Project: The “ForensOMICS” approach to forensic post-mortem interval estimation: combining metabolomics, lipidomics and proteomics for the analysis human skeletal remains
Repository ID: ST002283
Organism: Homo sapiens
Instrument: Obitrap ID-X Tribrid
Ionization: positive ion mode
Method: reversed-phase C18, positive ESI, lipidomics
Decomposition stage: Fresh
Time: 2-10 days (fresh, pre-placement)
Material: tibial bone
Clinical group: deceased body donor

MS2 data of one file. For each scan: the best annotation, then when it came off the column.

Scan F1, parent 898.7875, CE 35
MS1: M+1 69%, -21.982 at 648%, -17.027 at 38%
BIG PEAKS, >33%: [601.521 [C39H69O4+]	599.504 [C39H67O4+]]
MID-SIZE PEAKS, 8-33%: [881.761 [C57H101O6+]	109.101 [C8H13+]	95.085 [C7H11+]]
SMALL PEAKS, <8%: [603.535 [C39H71O4+]	577.521 [C37H69O4+]	135.117 [C10H15+]	121.101 [C9H13+]	107.086 [C8H11+]]
ID: Ion C57H104NO6+, likely [M+NH4]+ of C57H100O6; structure open. Estimated probability 0.97. It comes off at 13.9 min.

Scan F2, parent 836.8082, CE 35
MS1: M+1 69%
BIG PEAKS, >33%: [563.541 [C37H71O3+]	537.526 [C35H69O3+]]
MID-SIZE PEAKS, 8-33%: [591.573 [C39H75O3+]	577.520	565.557 [C37H73O3+]	551.505 [C35H67O4+]]
SMALL PEAKS, <8%: [549.489]
ID: Ion formula probably C53H106NO5+. It comes off at 13.7 min.

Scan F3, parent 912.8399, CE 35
BIG PEAKS, >33%: [613.557 [C41H73O3+]	563.541 [C37H71O3+]]
MID-SIZE PEAKS, 8-33%: [653.554]
SMALL PEAKS, <8%: [848.409	639.569 [C43H75O3+]	627.531	504.962	315.270 [C22H35O+]	297.258 [C22H33+]	279.945]
ID: Ion C59H110NO5+, likely [M+NH4]+ of C59H106O5; structure open. Estimated probability 0.96. It comes off at 13.4 min.

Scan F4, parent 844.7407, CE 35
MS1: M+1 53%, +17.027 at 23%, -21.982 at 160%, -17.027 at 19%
BIG PEAKS, >33%: [573.489	547.473 [C35H63O4+]]
MID-SIZE PEAKS, 8-33%: [601.521	599.504	549.489 [C35H65O4+]	545.458	95.086 [C7H11+]]
SMALL PEAKS, <8%: [575.506	395.475	109.101 [C8H13+]]
ID: Composition C51H99NNaO6+; not identified further. This ion alone may not settle the call. Estimated probability 0.91. It comes off at 14.3 min.

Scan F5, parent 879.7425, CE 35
BIG PEAKS, >33%: [879.743 [C55H100NaO6+ precursor]]
MID-SIZE PEAKS, 8-33%: [606.553	605.547 [C37H74NaO4+]	580.536	579.530	578.524	577.520 [C37H69O4+]	133.086]
SMALL PEAKS, <8%: [177.113	95.086 [C7H11+]]
ID: Ion formula probably C55H100NaO6+. It comes off at 13.9 min.

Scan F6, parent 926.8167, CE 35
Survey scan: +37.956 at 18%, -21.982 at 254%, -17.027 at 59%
BIG PEAKS, >33%: [838.602	653.550 [C43H73O4+]	629.551 [C41H73O4+]	627.538 [C41H71O4+]	603.537 [C39H71O4+]	601.522 [C39H69O4+]	599.507	109.101 [C8H13+]	95.086 [C7H11+]]
MID-SIZE PEAKS, 8-33%: [625.521 [C41H69O4+]]
ID: Ion formula probably C59H108NO6+. It comes off at 14.5 min.

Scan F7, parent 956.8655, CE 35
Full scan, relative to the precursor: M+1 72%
BIG PEAKS, >33%: [659.599 [C43H79O4+]	657.583 [C43H77O4+]	601.521 [C39H69O4+]]
MID-SIZE PEAKS, 8-33%: [631.568 [C41H75O4+]	629.552 [C41H73O4+]	603.536 [C39H71O4+]	109.101 [C8H13+]]
SMALL PEAKS, <8%: [939.836 [C61H111O6+]	575.506	135.117 [C10H15+]]
ID: Lipid: TG 58:4 (C61H110O6, [M+NH4]+). It comes off at 13.4 min.

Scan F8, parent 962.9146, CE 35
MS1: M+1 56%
BIG PEAKS, >33%: [689.646 [C45H85O4+]	663.630 [C43H83O4+]	661.614 [C43H81O4+]	577.520 [C37H69O4+]]
MID-SIZE PEAKS, 8-33%: [744.049	685.157	605.549 [C39H73O4+]	544.087	529.190	314.137]
ID: Composition C61H120NO6+; not identified further. Estimated probability 1.00. It comes off at 14.8 min.

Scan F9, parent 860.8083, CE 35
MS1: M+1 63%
BIG PEAKS, >33%: [603.536 [C39H71O4+]	575.505 [C37H67O4+]]
MID-SIZE PEAKS, 8-33%: [577.520 [C37H69O4+]	95.085 [C7H11+]]
SMALL PEAKS, <8%: [240.269 [C16H34N+]]
ID: Ion C55H106NO5+, likely [M+NH4]+ of C55H102O5; structure open. Likely class: Glycerolipids. Estimated probability 0.97. It comes off at 13.5 min.

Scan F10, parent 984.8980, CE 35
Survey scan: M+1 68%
BIG PEAKS, >33%: [687.630 [C45H83O4+]	685.615 [C45H81O4+]	601.521 [C39H69O4+]]
MID-SIZE PEAKS, 8-33%: [603.536 [C39H71O4+]]
SMALL PEAKS, <8%: [967.872 [C63H115O6+]	936.283	874.014	739.592	190.986	135.117 [C10H15+]]
ID: triacylglycerol; TG 60:4; C63H114O6; [M+NH4]+. It comes off at 13.8 min.

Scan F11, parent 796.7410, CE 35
BIG PEAKS, >33%: [684.648 [C42H86NO5+]	551.503 [C35H67O4+]	523.472 [C33H63O4+]	227.201 [C14H27O2+]]
MID-SIZE PEAKS, 8-33%: [670.669 [C42H88NO4+]	567.919	537.490 [C34H65O4+]	362.896	306.893	241.181 [C14H25O3+]]
ID: Composition C49H98NO6+; not identified further. Likely class: Glycerolipids. Estimated probability 0.99. It comes off at 13.3 min.

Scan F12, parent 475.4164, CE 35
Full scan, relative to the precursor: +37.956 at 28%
BIG PEAKS, >33%: [149.060 [C9H9O2+]	107.049 [C7H7O+]]
MID-SIZE PEAKS, 8-33%: [163.112 [C11H15O+]	153.007	138.940	133.086	107.070 [C4H11O3+]	87.044 [C4H7O2+]	68.893]
ID: Composition C31H55O3+; not identified further. Estimated probability 0.97. It comes off at 14.1 min.

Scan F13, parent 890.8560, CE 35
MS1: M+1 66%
BIG PEAKS, >33%: [591.573 [C39H75O3+]]
MID-SIZE PEAKS, 8-33%: [603.536]
SMALL PEAKS, <8%: [617.589 [C41H77O3+]	589.557 [C39H73O3+]	563.540 [C37H71O3+]]
ID: Ion C57H112NO5+, likely [M+NH4]+ of C57H108O5; structure open. Estimated probability 0.99. It comes off at 14.1 min.

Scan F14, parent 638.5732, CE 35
BIG PEAKS, >33%: [603.535 [C39H71O4+]	339.290 [C21H39O3+]]
MID-SIZE PEAKS, 8-33%: [133.086	95.086 [C7H11+]	89.060	83.085 [C6H11+]	81.070 [C6H9+]]
SMALL PEAKS, <8%: [341.305 [C21H41O3+]	265.253 [C18H33O+]	121.101 [C9H13+]]
ID: Ion formula probably C39H76NO5+. It comes off at 14.3 min.

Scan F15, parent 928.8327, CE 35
BIG PEAKS, >33%: [877.729	631.567 [C41H75O4+]	629.551 [C41H73O4+]	613.484	601.521 [C39H69O4+]	599.505 [C39H67O4+]	597.489	293.212 [C18H29O3+]	277.217 [C18H29O2+]	95.085 [C7H11+]]
ID: Ion formula probably C59H110NO6+. It comes off at 14.3 min.

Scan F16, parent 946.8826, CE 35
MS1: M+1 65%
BIG PEAKS, >33%: [647.599 [C42H79O4+]	647.490	629.480	615.502	613.483	603.536 [C39H71O4+]	601.519	599.503	339.290 [C21H39O3+]	95.086 [C7H11+]]
ID: Level 3: TG 57:2 | C60H112O6 | [M+NH4]+. It comes off at 14.1 min.

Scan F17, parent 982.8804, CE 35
BIG PEAKS, >33%: [685.615 [C45H81O4+]	683.599 [C45H79O4+]	601.520 [C39H69O4+]]
MID-SIZE PEAKS, 8-33%: [239.128 [C13H19O4+]	224.849	137.912	122.081 [C4H12NO3+]	117.920]
ID: [M+NH4]+ of TG 60:5, C63H112O6 (rule-based lipid annotation). It comes off at 13.3 min.

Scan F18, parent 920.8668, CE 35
BIG PEAKS, >33%: [647.600 [C42H79O4+]	621.584 [C40H77O4+]	619.567 [C40H75O4+]	605.551 [C39H73O4+]	577.521 [C37H69O4+]	177.112	133.086]
MID-SIZE PEAKS, 8-33%: [903.662	633.586	591.541]
ID: Ion C58H114NO6+, likely [M+NH4]+ of C58H110O6; structure open. Likely class: Glycerolipids. Estimated probability 0.96. It comes off at 14.1 min.

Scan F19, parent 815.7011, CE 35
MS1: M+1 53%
BIG PEAKS, >33%: [184.074 [C5H15NO4P+]]
SMALL PEAKS, <8%: [125.000 [C2H6O4P+]]
ID: Ion C47H96N2O6P+, likely [M+H]+ of C47H95N2O6P; structure open. Likely class: Sphingolipids. Estimated probability 0.95. It comes off at 14.4 min.

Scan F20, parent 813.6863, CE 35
BIG PEAKS, >33%: [184.074 [C5H15NO4P+]]
SMALL PEAKS, <8%: [133.086	125.000 [C2H6O4P+]]
ID: [M+H]+ of SM 42:2;O2, C47H93N2O6P. Estimated probability 0.96. It comes off at 14.3 min.

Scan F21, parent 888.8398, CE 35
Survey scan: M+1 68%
BIG PEAKS, >33%: [591.573 [C39H75O3+]	589.557 [C39H73O3+]]
MID-SIZE PEAKS, 8-33%: [603.535 [C39H71O4+]]
SMALL PEAKS, <8%: [601.521	587.542 [C39H71O3+]	97.101 [C7H13+]]
ID: Ion formula probably C57H110NO5+. It comes off at 13.7 min.

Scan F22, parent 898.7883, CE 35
BIG PEAKS, >33%: [601.521 [C39H69O4+]	599.504]
MID-SIZE PEAKS, 8-33%: [881.761	95.086 [C7H11+]]
SMALL PEAKS, <8%: [603.536 [C39H71O4+]	339.290 [C21H39O3+]	135.117 [C10H15+]	123.117 [C9H15+]	121.101 [C9H13+]	109.101 [C8H13+]]
ID: Composition C55H105NNaO6+; not identified further. This ion alone may not settle the call. Estimated probability 0.98. It comes off at 13.4 min.

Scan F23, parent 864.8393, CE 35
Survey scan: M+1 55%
BIG PEAKS, >33%: [591.572 [C39H75O3+]	565.557 [C37H73O3+]]
MID-SIZE PEAKS, 8-33%: [577.520	563.541 [C37H71O3+]]
SMALL PEAKS, <8%: [605.552	537.525 [C35H69O3+]]
ID: Ion formula probably C55H110NO5+. It comes off at 14.1 min.

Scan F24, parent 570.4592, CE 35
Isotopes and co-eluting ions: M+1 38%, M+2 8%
BIG PEAKS, >33%: [553.431 [C29H61O9+]	371.230	133.086	89.060 [C4H9O2+]]
MID-SIZE PEAKS, 8-33%: [570.459 [C29H64NO9+ precursor]	522.982	325.053	227.201 [C14H27O2+]	177.112 [C8H17O4+]	85.101 [C6H13+]]
ID: Ion C29H64NO9+, likely [M+NH4]+ of C29H60O9; structure open. Likely class: Organooxygen compounds. Estimated probability 0.92. It comes off at 14.3 min.
Possible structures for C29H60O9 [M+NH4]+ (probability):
CCCCCCCCCCCC(C)OCCOCCOCCOCCOCCOCCOCCOCCO (0.26)
CCCCCCCCCCCCCOCCOCCOCCOCCOCCOCCOCCOCCO (0.14)
CCCCCCCCCCC(CC)OCCOCCOCCOCCOCCOCCOCCOCCO (in silico) (0.04)
CCCCCCC(CCCCCC)OCCOCCOCCOCCOCCOCCOCCOCCO (in silico) (0.03)
something else (0.53)

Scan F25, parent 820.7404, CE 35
BIG PEAKS, >33%: [802.835	575.504 [C37H67O4+]	549.488 [C35H65O4+]	547.473 [C35H63O4+]	523.472 [C33H63O4+]	521.457 [C33H61O4+]	431.469	133.086	89.060]
MID-SIZE PEAKS, 8-33%: [95.085 [C7H11+]]
ID: Composition C51H98NO6+; not identified further. Estimated probability 0.99. It comes off at 13.5 min.

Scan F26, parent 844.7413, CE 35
BIG PEAKS, >33%: [620.882	573.490 [C37H65O4+]	547.474 [C35H63O4+]	332.012	243.760	243.275	186.120	177.112	133.086	89.060]
ID: Ion formula probably C53H98NO6+. It comes off at 14.0 min.

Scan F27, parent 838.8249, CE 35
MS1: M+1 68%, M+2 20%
BIG PEAKS, >33%: [565.557 [C37H73O3+]]
MID-SIZE PEAKS, 8-33%: [551.505	537.526 [C35H69O3+]]
SMALL PEAKS, <8%: [593.590]
ID: Ion formula probably C53H108NO5+. It comes off at 14.1 min.

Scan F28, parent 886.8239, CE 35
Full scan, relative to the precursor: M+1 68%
BIG PEAKS, >33%: [601.520 [C39H69O4+]]
MID-SIZE PEAKS, 8-33%: [603.536 [C39H71O4+]]
SMALL PEAKS, <8%: [629.551 [C41H73O4+]	95.085 [C7H11+]]
ID: Ion C57H108NO5+, likely [M+NH4]+ of C57H104O5; structure open. Likely class: Glycerolipids. Estimated probability 0.96. It comes off at 13.6 min.

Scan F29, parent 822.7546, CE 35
BIG PEAKS, >33%: [577.518 [C37H69O4+]	549.489 [C35H65O4+]	523.473 [C33H63O4+]]
MID-SIZE PEAKS, 8-33%: [551.503 [C35H67O4+]	177.113	133.086	95.086 [C7H11+]	89.060]
SMALL PEAKS, <8%: [394.382	234.048]
ID: Ion C51H100NO6+, likely [M+NH4]+ of C51H96O6; structure open. Estimated probability 0.99. It comes off at 15.0 min.
